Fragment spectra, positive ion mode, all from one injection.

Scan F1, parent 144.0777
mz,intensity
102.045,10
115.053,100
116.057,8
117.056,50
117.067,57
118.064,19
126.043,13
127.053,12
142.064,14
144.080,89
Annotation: Composition C10H10N+; not identified further. Observed at 1.6 min.
Fragment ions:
- 144.080 C10H10N+ (precursor)
- 127.053 C10H7+ (loss of NH3)
- 118.064 C8H8N+ (loss of C2H2)
- 117.056 C8H7N+•
- 115.053 C9H7+ (loss of CH3N)

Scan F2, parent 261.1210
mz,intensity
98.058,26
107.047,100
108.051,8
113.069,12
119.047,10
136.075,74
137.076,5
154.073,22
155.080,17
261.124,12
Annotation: Level 2: cyclo(tyrosyl-prolyl) | C14H16N2O3 | [M+H]+ | O=C1NC(Cc2ccc(O)cc2)C(=O)N2CCCC12. Observed at 1.7 min.
Fragment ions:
- 261.124 C14H17N2O3+ (precursor)
- 155.080 C7H11N2O2+ from *C1NC(=O)C2CCCN2C1=O
- 154.073 C7H10N2O2+•
- 136.075 C8H10NO+ tyrosine immonium
- 119.047 C8H7O+ (loss of C6H10N2O2)
- 113.069 C5H9N2O+ (loss of C9H8O2)
- 107.047 C7H7O+ hydroxybenzyl

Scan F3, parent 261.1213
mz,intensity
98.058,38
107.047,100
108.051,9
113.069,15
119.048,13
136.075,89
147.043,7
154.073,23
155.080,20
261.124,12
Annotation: C14H16N2O3, seen as [M+H]+. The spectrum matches cyclo(tyrosyl-prolyl), O=C1NC(Cc2ccc(O)cc2)C(=O)N2CCCC12 (MSI level 2). Observed at 2.3 min.
Fragment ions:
- 261.124 C14H17N2O3+ (precursor)
- 155.080 C7H11N2O2+ from *C1NC(=O)C2CCCN2C1=O
- 154.073 C7H10N2O2+•
- 147.043 C9H7O2+ (loss of C5H10N2O)
- 136.075 C8H10NO+ tyrosine immonium
- 119.048 C8H7O+ (loss of C6H10N2O2)
- 113.069 C5H9N2O+ (loss of C9H8O2)
- 107.047 C7H7O+ hydroxybenzyl
- 98.058 C5H8NO+ (loss of C9H9NO2)

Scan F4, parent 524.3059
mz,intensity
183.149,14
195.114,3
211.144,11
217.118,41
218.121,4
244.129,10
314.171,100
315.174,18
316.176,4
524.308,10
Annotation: Likely formula C25H41N5O7 ([M+H]+, ion C25H42N5O7+). Observed at 3.7 min.
Fragment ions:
- 524.308 C25H42N5O7+ (precursor)
- 314.171 C19H24NO3+
- 217.118 C12H15N3O+•
- 183.149 C10H19N2O+
Candidates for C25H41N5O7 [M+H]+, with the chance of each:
- CCC(C)C(NC(=O)C1CCCN1)C(=O)N1CCCC1C(=O)N1CCCC1C(=O)NC(C(=O)O)C(C)O (in silico) 0.16
- CC(C)CC(NC(=O)C1CCCN1)C(=O)N1CCCC1C(=O)N1CCCC1C(=O)NC(C(=O)O)C(C)O (in silico) 0.08
- not listed 0.76

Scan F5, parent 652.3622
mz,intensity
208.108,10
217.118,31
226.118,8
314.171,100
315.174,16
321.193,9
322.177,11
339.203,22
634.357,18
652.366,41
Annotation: Likely formula C30H49N7O9 ([M+H]+, ion C30H50N7O9+). Observed at 3.9 min.
Fragment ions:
- 652.366 C30H50N7O9+ (precursor)
- 339.203 C21H27N2O2+
- 322.177 C21H24NO2+
- 321.193 C21H25N2O+
- 217.118 C10H13N6+
- 208.108 C12H16O3+•
Candidates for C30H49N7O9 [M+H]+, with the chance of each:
- CC(C)CC(NC(=O)C1CCCN1C(=O)C(N)CCC(N)=O)C(=O)N1CCCC1C(=O)N1CCCC1C(=O)NC(C(=O)O)C(C)O (in silico) 0.16
- not listed 0.84

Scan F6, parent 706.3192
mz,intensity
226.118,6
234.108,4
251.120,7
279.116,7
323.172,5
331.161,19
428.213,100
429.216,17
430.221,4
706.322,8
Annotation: Likely formula C32H47N7O9S ([M+H]+, ion C32H48N7O9S+). Observed at 3.9 min.
Fragment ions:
- 706.322 C32H48N7O9S+ (precursor)
- 251.120 C13H19N2OS+
- 234.108 C9H12N7O+
Candidates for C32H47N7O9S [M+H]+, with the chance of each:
- CSCCC(N)C(=O)NC(Cc1ccccc1)C(=O)N1CCCC1C(=O)N1CCCC1C(=O)NC(CCC(N)=O)C(=O)NC(CO)C(=O)O (in silico) 0.19
- not listed 0.81

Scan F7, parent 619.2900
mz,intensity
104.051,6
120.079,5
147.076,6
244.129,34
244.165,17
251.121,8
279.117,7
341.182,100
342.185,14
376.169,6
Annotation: Likely formula C29H42N6O7S ([M+H]+, ion C29H43N6O7S+). Observed at 4.0 min.
Fragment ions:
- 376.169 C24H26NOS+
- 147.076 C5H11N2O3+
- 120.079 C8H10N+
Candidates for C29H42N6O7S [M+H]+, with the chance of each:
- CSCCC(N)C(=O)NC(Cc1ccccc1)C(=O)N1CCCC1C(=O)N1CCCC1C(=O)NC(CCC(N)=O)C(=O)O (in silico) 0.22
- not listed 0.78

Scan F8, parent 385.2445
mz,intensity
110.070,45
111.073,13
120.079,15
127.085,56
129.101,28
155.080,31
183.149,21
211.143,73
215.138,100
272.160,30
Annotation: Likely formula C18H32N4O5 ([M+H]+, ion C18H33N4O5+). Observed at 4.0 min.
Fragment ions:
- 215.138 C10H19N2O3+ (loss of C8H14N2O2)
- 211.143 C11H19N2O2+ (loss of C7H14N2O3)
- 155.080 C7H11N2O2+
- 129.101 C6H13N2O+
- 127.085 C6H11N2O+
- 120.079 C8H10N+
- 110.070 C5H8N3+

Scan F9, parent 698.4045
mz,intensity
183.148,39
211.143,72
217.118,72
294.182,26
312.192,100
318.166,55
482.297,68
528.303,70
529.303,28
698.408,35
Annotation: Likely formula C32H55N7O10 ([M+H]+, ion C32H56N7O10+). Observed at 4.2 min.
Fragment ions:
- 698.408 C32H56N7O10+ (precursor)
- 528.303 C29H42N3O6+ (loss of C3H14N4O4)
- 312.192 C20H26NO2+
- 294.182 C20H24NO+
- 217.118 C10H13N6+
- 211.143 C11H19N2O2+
- 183.148 C10H19N2O+

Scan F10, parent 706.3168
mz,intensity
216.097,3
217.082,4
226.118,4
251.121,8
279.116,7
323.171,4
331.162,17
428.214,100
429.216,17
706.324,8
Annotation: Likely formula C32H47N7O9S ([M+H]+, ion C32H48N7O9S+). Observed at 4.3 min.
Fragment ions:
- 706.324 C32H48N7O9S+ (precursor)
- 251.121 C9H19N2O6+
Candidates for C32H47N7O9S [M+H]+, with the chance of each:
- CSCCC(N)C(=O)NC(Cc1ccccc1)C(=O)N1CCCC1C(=O)N1CCCC1C(=O)NC(CCC(N)=O)C(=O)NC(CO)C(=O)O (in silico) 0.19
- not listed 0.81

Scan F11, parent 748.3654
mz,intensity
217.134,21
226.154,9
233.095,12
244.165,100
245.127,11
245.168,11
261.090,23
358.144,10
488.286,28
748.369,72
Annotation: Formula only (level 4): C41H46FN9O4, [M+H]+. Observed at 4.3 min.
Fragment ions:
- 748.369 C41H47FN9O4+ (precursor)
- 261.090 C15H14FO3+
- 244.165 C9H19FN7+
- 217.134 C10H18FN2O2+

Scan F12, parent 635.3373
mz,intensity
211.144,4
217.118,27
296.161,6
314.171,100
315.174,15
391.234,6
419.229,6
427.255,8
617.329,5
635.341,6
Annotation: Likely formula C30H46N6O9 ([M+H]+, ion C30H47N6O9+). Likely class: Polypeptides. Observed at 4.4 min.
Fragment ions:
- 635.341 C30H47N6O9+ (precursor)
- 427.255 C25H35N2O4+
- 391.234 C25H31N2O2+
- 314.171 C19H24NO3+
- 217.118 C10H13N6+
Candidates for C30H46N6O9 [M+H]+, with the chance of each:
- CC(C)CC(NC(=O)C1CCCN1C(=O)C1CCC(=O)N1)C(=O)N1CCCC1C(=O)N1CCCC1C(=O)NC(C(=O)O)C(C)O (in silico) 0.13
- CCC(C)C(NC(=O)C1CCCN1C(=O)C1CCC(=O)N1)C(=O)N1CCCC1C(=O)N1CCCC1C(=O)NC(C(=O)O)C(C)O (in silico) 0.03
- not listed 0.84

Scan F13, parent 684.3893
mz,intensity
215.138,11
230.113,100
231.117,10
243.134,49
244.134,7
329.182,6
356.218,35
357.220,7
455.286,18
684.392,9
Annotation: Likely formula C31H53N7O10 ([M+H]+, ion C31H54N7O10+). Observed at 4.7 min.
Fragment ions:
- 684.392 C31H54N7O10+ (precursor)
- 455.286 C27H39N2O4+
- 243.134 C12H15N6+
- 230.113 C10H12N7+
- 215.138 C10H19N2O3+

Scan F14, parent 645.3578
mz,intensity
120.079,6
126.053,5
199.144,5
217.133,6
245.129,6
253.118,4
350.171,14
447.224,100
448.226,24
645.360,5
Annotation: Likely formula C32H48N6O8 ([M+H]+, ion C32H49N6O8+). Observed at 4.8 min.
Fragment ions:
- 645.360 C32H49N6O8+ (precursor)
- 447.224 C24H33NO7+•
- 350.171 C22H24NO3+
- 253.118 C13H13N6+
- 245.129 C19H17+
- 126.053 C6H8NO2+
- 120.079 C8H10N+
Candidates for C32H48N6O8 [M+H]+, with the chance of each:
- CC(C)C(N)C(=O)NC(C(=O)N1CCCC1C(=O)N1CCCC1C(=O)NC(Cc1ccccc1)C(=O)NC(CO)C(=O)O)C(C)C (in silico) 0.09
- CCC(N)C(=O)NC(C(=O)N1CCCC1C(=O)N1CCCC1C(=O)NC(Cc1ccccc1)C(=O)NC(CO)C(=O)O)C(C)CC (in silico) 0.05
- not listed 0.86

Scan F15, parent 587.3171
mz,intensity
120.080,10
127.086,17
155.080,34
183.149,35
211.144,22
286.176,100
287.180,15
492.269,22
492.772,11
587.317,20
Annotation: Likely formula C29H42N6O7 ([M+H]+, ion C29H43N6O7+). Likely class: Polypeptides. Observed at 5.2 min.
Fragment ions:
- 587.317 C29H43N6O7+ (precursor)
- 155.080 C7H11N2O2+
- 127.086 C6H11N2O+
- 120.080 C8H10N+
Candidates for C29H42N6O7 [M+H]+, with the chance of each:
- CC(C)CC(NC(=O)C1CCCN1C(=O)C(Cc1ccccc1)NC(=O)C1CCCN1C(=O)CN)C(=O)NCC(=O)O (in silico) 0.13
- CCC(C)C(NC(=O)C1CCCN1C(=O)C(Cc1ccccc1)NC(=O)C1CCCN1C(=O)CN)C(=O)NCC(=O)O (in silico) 0.06
- not listed 0.81

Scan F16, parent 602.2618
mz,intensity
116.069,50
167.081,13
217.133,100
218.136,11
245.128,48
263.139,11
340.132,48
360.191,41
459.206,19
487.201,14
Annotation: Likely formula C29H39N5O7S ([M+H]+, ion C29H40N5O7S+). Observed at 5.8 min.
Fragment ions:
- 263.139 C11H23N2O3S+
- 116.069 C5H10NO2+
Candidates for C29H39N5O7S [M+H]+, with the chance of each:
- CSCCC(NC(=O)C1CCC(=O)N1)C(=O)N1CCCC1C(=O)NC(Cc1ccccc1)C(=O)N1CCCC1C(=O)O (in silico) 0.22
- not listed 0.78

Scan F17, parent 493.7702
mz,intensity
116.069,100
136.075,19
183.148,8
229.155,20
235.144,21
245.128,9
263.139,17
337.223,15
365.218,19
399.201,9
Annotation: Unassigned. Observed at 6.1 min.

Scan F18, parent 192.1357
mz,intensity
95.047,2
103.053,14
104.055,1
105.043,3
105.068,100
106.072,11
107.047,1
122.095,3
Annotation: Composition C12H18NO+; not identified further. Observed at 6.3 min.
Fragment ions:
- 105.068 C8H9+ (loss of C4H9NO)
- 103.053 C8H7+ (loss of C4H11NO)

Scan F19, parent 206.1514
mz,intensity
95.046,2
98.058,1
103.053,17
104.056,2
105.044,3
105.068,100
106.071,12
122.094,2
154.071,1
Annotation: Composition C13H20NO+; not identified further. Observed at 6.9 min.
Fragment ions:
- 105.068 C8H9+ (loss of C5H11NO)
- 103.053 C8H7+ (loss of C5H13NO)

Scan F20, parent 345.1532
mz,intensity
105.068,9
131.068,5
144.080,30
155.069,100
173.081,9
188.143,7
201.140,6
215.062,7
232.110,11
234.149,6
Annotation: Composition C16H25O8+; not identified further. This ion alone may not settle the call. Observed at 7.2 min.
Fragment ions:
- 155.069 C8H11O3+ (loss of C8H14O5)
- 105.068 C8H9+

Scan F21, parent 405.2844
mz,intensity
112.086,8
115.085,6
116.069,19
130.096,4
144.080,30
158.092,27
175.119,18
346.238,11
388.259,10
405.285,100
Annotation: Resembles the [M+H]+ spectrum of C10:0 N-Acyl Arginine (CCCCCCCCCC(=O)NC(CCCN=C(N)N)C(=O)O, m/z 329.2547); the precursor differs by +C6H4. Formula C22H36N4O3, [M+H]+. The link is tentative. Observed at 8.1 min.
Fragment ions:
- 405.285 C22H37N4O3+ (precursor)
- 130.096 C5H12N3O+
- 116.069 C5H10NO2+
- 115.085 C5H11N2O+
- 112.086 C5H10N3+

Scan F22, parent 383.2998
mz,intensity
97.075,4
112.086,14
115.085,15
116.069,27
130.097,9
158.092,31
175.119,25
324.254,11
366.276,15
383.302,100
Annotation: C20H38N4O3, [M+H]+: FA 14:1 amide of arginine or an isomer (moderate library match). Observed at 8.5 min.
Fragment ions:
- 383.302 C20H39N4O3+ (precursor)
- 116.069 C5H10NO2+
- 115.085 C5H11N2O+
- 112.086 C5H10N3+
- 97.075 C5H9N2+

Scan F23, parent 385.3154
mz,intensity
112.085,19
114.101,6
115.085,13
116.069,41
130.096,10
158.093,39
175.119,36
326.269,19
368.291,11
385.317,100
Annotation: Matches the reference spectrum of C14:0 N-Acyl Arginine. Formula C20H40N4O3, ion [M+H]+, structure CCCCCCCCCCCCCC(=O)NC(CCCN=C(N)N)C(=O)O. The spectrum does not place double bonds or branches. Observed at 9.1 min.
Fragment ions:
- 385.317 C20H41N4O3+ (precursor)
- 130.096 C5H12N3O+
- 116.069 C5H10NO2+
- 115.085 C5H11N2O+
- 114.101 C5H12N3+
- 112.085 C5H10N3+

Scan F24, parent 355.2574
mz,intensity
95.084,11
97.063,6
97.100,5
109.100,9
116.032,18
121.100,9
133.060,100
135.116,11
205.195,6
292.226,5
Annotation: Likely formula C19H34N2O4 ([M+H]+, ion C19H35N2O4+). Observed at 9.5 min.
Fragment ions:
- 292.226 C18H30NO2+ (loss of CH5NO2)
- 135.116 C10H15+
- 133.060 C4H9N2O3+
- 121.100 C9H13+
- 116.032 C4H6NO3+
- 109.100 C8H13+
- 97.100 C7H13+
- 97.063 C6H9O+
- 95.084 C7H11+

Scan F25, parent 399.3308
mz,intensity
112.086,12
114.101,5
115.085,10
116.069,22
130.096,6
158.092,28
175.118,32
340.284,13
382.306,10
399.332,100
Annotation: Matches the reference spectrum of Arg-C15:0. Formula C21H42N4O3, ion [M+H]+, structure CCCCCCCCCCCCCCC(=O)NC(CCCNC(=N)N)C(=O)O. Chain, branch and double-bond positions are not determined. Observed at 9.5 min.
Fragment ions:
- 399.332 C21H43N4O3+ (precursor)
- 130.096 C5H12N3O+
- 116.069 C5H10NO2+
- 115.085 C5H11N2O+
- 114.101 C5H12N3+
- 112.086 C5H10N3+

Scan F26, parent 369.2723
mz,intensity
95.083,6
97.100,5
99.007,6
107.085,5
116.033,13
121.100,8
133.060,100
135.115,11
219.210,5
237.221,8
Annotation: Likely formula C20H36N2O4 ([M+H]+, ion C20H37N2O4+). Observed at 10.1 min.
Fragment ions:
- 135.115 C10H15+
- 133.060 C4H9N2O3+
- 121.100 C9H13+
- 116.033 C4H6NO3+
- 107.085 C8H11+
- 99.007 C4H3O3+
- 97.100 C7H13+

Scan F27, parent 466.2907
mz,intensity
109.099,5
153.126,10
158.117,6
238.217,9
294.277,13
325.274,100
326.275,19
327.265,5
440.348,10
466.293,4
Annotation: [M+H]+ of LPE 17:1, C22H44NO7P (rule-based lipid annotation). Observed at 10.2 min.
Fragment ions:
- 466.293 C22H45NO7P+ (precursor)
- 294.277 C19H36NO+ (loss of C3H9O6P)
- 158.117 C8H16NO2+
- 153.126 C10H17O+
- 109.099 C8H13+

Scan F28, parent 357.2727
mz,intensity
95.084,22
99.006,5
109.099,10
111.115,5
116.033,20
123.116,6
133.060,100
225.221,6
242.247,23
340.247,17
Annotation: Likely formula C19H36N2O4 ([M+H]+, ion C19H37N2O4+). Observed at 10.2 min.
Fragment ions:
- 242.247 C15H32NO+ (loss of C4H5NO3)
- 133.060 C4H9N2O3+
- 123.116 C9H15+
- 116.033 C4H6NO3+
- 111.115 C8H15+
- 109.099 C8H13+
- 99.006 C4H3O3+

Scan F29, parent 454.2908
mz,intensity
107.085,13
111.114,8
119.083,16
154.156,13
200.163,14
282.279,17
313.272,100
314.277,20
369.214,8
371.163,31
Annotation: Lipid: LPE 16:0 (C21H44NO7P, [M+H]+). Branching and the place of the chain on the backbone are not determined. Observed at 10.4 min.
Fragment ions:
- 369.214 C20H34O4P+ (loss of CH11NO3)
- 313.272 C19H37O3+ (loss of C2H8NO4P)
- 200.163 C11H22NO2+
- 107.085 C8H11+

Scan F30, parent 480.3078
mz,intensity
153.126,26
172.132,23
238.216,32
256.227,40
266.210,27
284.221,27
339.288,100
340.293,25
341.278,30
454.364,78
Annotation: [M+H]+ of LPE 18:1, C23H46NO7P (rule-based lipid annotation). Observed at 10.6 min.
Fragment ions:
- 339.288 C21H39O3+ (loss of C2H8NO4P)
- 284.221 C16H30NO3+ (loss of C7H17O4P)
- 266.210 C16H28NO2+
- 238.216 C15H28NO+
- 172.132 C9H18NO2+
- 153.126 C10H17O+

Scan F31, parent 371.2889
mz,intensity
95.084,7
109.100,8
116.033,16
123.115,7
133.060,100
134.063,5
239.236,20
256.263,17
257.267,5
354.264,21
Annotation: Level 3: C20H38N2O4 | [M+H]+ | CCCCCCCCCCCCCCCC(=O)NC(CC(N)=O)C(=O)O or isomer The spectrum does not place double bonds or branches. Observed at 11.0 min.
Fragment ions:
- 239.236 C16H31O+ (loss of C4H8N2O3)
- 133.060 C4H9N2O3+
- 116.033 C4H6NO3+
- 109.100 C8H13+
- 95.084 C7H11+

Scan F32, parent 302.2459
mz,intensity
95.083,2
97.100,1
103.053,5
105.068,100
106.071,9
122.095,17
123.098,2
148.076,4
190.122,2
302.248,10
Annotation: Composition C20H32NO+; not identified further. Observed at 11.1 min.
Fragment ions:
- 302.248 C20H32NO+ (precursor)
- 122.095 C8H12N+ (loss of C12H20O)
- 105.068 C8H9+ (loss of C12H23NO)
- 103.053 C8H7+ (loss of C12H25NO)

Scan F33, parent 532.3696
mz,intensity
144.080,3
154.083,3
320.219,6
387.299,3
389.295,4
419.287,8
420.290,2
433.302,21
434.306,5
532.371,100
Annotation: Likely formula C28H51N3O5 ([M+Na]+, ion C28H51N3NaO5+). Observed at 11.3 min.
Fragment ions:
- 532.371 C28H51N3NaO5+ (precursor)
- 389.295 C20H41N2O5+ (loss of C8H10NNa)
- 320.219 C19H30NO3+
- 154.083 C6H13NNaO2+
- 144.080 C10H10N+

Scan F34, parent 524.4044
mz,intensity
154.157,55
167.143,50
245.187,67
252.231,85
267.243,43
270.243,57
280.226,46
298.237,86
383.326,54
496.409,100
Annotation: Tentative composition C29H54N3O5+. This ion alone may not settle the call. Observed at 11.7 min.
Fragment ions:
- 496.409 C28H54N3O4+ (loss of CO)
- 383.326 C27H43O+ (loss of C2H11N3O4)
- 252.231 C16H30NO+
- 154.157 C10H20N+

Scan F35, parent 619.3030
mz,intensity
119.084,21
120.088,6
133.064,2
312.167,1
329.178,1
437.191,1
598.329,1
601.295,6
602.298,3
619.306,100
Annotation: C35H41F2N4O4+ fits the precursor and fragments; [M+H]+ of C35H40F2N4O4. Structure not assigned. Observed at 12.4 min.
Fragment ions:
- 619.306 C35H41F2N4O4+ (precursor)
- 601.295 C35H39F2N4O3+ (loss of H2O)
- 133.064 C9H9O+
- 119.084 C9H11+

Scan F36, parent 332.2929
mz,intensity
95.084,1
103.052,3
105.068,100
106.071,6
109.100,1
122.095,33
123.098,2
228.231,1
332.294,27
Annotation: Likely formula C22H37NO ([M+H]+, ion C22H38NO+). Observed at 12.8 min.
Fragment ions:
- 332.294 C22H38NO+ (precursor)
- 122.095 C8H12N+
- 105.068 C8H9+
Candidates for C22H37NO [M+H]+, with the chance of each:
- phenylethylamide 331, CCCCCCCCCCCCCC(=O)NCCc1ccccc1 0.30
- not listed 0.70

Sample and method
Species: Xenorhabdus
Mass spectrometer: impact
Preparation in this study: Bacterial culture extracts analysed by UPLC-HRMS on a Bruker impact QTOF instrument.
Study: Xenorhabdus Photorhabdus GoetheUni
